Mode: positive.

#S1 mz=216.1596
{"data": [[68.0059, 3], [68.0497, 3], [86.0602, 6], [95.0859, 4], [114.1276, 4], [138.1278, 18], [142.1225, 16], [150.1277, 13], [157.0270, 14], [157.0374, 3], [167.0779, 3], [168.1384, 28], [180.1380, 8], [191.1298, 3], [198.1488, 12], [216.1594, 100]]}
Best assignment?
Assigned ions: 198.1488 C11H20NO2+, 180.1380 C11H18NO+, 168.1384 C10H18NO+, 150.1277 C10H16N+, 142.1225 C8H16NO+, 138.1278 C9H16N+. Ion formula C11H22NO3+; adduct and structure open. Estimated probability 0.98. Elutes at 108 s.

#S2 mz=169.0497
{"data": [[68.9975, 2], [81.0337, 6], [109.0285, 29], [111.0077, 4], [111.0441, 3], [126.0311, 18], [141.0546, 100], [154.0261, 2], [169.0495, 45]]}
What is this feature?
Ion C8H9O4+, likely [M+H]+ of C8H8O4; structure open. Estimated probability 0.85. Elutes at 111 s.
Possible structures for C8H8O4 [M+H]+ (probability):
- 30% 2,6-Dimethoxyquinone, COC1=CC(=O)C=C(OC)C1=O
- 17% 2,5-Dimethoxy-1,4-benzoquinone, COC1=CC(=O)C(OC)=CC1=O
- 9% 4,5-dimethoxycyclohexa-3,5-diene-1,2-dione, COC1=CC(=O)C(=O)C=C1OC
- 5% 3,5-dimethoxycyclohexa-3,5-diene-1,2-dione, COC1=CC(=O)C(=O)C(OC)=C1
- 39% not listed

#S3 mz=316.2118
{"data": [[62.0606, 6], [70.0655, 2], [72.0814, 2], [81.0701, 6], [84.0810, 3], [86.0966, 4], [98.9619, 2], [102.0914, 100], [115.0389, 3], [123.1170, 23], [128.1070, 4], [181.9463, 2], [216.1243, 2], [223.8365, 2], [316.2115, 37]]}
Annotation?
Main product ions: 123.1170 C9H15+, 102.0914 C5H12NO+, 81.0701 C6H9+. Ion C16H30NO5+, likely [M+H]+ of C16H29NO5; structure open. Likely class: Fatty Acyls. Estimated probability 0.97. Elutes at 117 s.
Possible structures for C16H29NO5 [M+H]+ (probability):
- 10% COC(=O)CCC(=O)OCCN1C(C)(C)CC(O)CC1(C)C
- 4% CC1(C)CC(OC(=O)CCCC(=O)O)CC(C)(C)N1CCO (in silico)
- 4% COC(=O)CCC(=O)OC1CC(C)(C)N(CCO)C(C)(C)C1 (in silico)
- 82% not listed

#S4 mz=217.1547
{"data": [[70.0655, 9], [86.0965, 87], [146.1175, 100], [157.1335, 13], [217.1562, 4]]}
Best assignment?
Peaks explained: 146.1175 C7H16NO2+, 86.0965 C5H12N+. Ion C10H21N2O3+, likely [M+H]+ of C10H20N2O3; structure open. Likely class: Carboxylic acids and derivatives. Estimated probability 0.99. Elutes at 121 s.

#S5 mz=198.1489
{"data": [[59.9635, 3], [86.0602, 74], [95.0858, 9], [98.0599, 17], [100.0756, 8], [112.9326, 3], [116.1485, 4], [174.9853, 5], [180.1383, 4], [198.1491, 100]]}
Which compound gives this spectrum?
Ion formula C11H20NO2+; adduct and structure open. Likely class: Pyrrolidines. Estimated probability 1.00. Elutes at 129 s.

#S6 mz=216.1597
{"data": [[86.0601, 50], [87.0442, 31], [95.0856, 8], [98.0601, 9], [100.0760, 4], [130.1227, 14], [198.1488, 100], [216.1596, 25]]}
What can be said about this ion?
Peaks explained: 198.1488 C11H20NO2+, 130.1227 C7H16NO+, 87.0442 C4H7O2+, 86.0601 C4H8NO+. Ion C11H22NO3+, likely [M+H]+ of C11H21NO3; structure open. Likely class: Carboxylic acids and derivatives. Estimated probability 0.93. Elutes at 130 s.

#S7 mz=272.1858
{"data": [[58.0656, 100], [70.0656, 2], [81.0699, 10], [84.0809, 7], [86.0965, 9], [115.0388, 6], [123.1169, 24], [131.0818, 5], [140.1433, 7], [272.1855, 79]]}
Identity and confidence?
Ion C14H26NO4+, likely [M+H]+ of C14H25NO4; structure open. Likely class: Fatty Acyls. Estimated probability 0.97. Elutes at 131 s.
Possible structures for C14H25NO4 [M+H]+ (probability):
- 25% COC(=O)CCC(=O)OC1CC(C)(C)NC(C)(C)C1
- 23% CC1(C)CC(OC(=O)CCCC(=O)O)CC(C)(C)N1
- 4% CC(CC(=O)OC1CC(C)(C)NC(C)(C)C1)C(=O)O
- 48% not listed

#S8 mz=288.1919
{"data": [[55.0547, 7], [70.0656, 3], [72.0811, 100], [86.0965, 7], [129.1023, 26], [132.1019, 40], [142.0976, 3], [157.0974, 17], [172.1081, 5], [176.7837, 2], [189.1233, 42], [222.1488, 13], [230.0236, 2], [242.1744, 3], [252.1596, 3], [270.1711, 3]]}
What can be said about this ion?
Main product ions: 189.1233 C8H17N2O3+, 157.0974 C7H13N2O2+, 132.1019 C6H14NO2+, 129.1023 C6H13N2O+, 72.0811 C4H10N+, 55.0547 C4H7+. Ion C13H26N3O4+, likely [M+H]+ of C13H25N3O4; structure open. Likely class: Polypeptides. Estimated probability 0.97. Elutes at 134 s.
Possible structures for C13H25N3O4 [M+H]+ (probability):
- 36% Val-Gly-Ile, CCC(C)C(NC(=O)CNC(=O)C(N)C(C)C)C(=O)O
- 9% Val-Gly-Leu, CC(C)CC(NC(=O)CNC(=O)C(N)C(C)C)C(=O)O
- 55% not listed

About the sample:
Source given for the study: environmental samples
Instrument: Q Exactive
Method: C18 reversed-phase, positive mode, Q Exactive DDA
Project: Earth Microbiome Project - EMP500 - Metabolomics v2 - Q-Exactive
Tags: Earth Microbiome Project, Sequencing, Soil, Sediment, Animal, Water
